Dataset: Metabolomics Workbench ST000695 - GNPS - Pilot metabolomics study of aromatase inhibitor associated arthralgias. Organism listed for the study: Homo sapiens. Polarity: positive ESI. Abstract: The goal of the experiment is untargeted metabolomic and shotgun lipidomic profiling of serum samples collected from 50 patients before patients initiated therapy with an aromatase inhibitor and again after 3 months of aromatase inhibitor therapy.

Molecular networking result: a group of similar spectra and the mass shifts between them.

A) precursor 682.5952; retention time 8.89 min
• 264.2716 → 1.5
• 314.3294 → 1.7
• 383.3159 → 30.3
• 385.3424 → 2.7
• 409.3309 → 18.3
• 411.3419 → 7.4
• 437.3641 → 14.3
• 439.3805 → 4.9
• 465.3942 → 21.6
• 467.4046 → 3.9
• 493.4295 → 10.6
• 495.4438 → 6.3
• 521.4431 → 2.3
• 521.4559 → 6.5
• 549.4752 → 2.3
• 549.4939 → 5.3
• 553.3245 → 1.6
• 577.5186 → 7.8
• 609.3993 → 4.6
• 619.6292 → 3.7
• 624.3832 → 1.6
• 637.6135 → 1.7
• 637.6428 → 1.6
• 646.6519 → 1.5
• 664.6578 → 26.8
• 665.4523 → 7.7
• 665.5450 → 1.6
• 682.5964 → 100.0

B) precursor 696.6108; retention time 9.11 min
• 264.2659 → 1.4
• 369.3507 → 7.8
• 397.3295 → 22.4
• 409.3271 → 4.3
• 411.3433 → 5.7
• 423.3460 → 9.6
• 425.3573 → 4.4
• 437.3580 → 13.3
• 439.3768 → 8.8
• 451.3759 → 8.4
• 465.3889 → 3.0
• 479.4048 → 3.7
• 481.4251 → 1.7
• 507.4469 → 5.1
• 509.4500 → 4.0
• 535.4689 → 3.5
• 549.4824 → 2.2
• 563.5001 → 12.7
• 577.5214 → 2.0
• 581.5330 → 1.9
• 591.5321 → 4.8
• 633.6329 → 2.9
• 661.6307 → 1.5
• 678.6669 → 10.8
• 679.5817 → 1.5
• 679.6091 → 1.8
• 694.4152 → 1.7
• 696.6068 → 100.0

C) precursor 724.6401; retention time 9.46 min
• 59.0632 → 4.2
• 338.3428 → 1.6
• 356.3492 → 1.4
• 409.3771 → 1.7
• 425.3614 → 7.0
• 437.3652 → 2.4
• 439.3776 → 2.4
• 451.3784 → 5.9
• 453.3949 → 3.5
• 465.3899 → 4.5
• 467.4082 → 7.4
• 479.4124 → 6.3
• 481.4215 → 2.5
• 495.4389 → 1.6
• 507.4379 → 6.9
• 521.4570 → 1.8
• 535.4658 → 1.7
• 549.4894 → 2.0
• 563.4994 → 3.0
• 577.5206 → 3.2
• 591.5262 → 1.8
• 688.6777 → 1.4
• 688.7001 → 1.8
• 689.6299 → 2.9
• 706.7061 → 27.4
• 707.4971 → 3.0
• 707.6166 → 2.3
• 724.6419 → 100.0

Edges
C - B: 28.0292 (+C2H4)
C - A: 42.0449 (+C3H6)

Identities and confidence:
B: Lipid: TG 39:1 (C42H78O6, [M+NH4]+).
C: triacylglycerol; TG 41:1; C44H82O6; [M+NH4]+.
A: Level 3: TG 38:1 | C41H76O6 | [M+NH4]+.
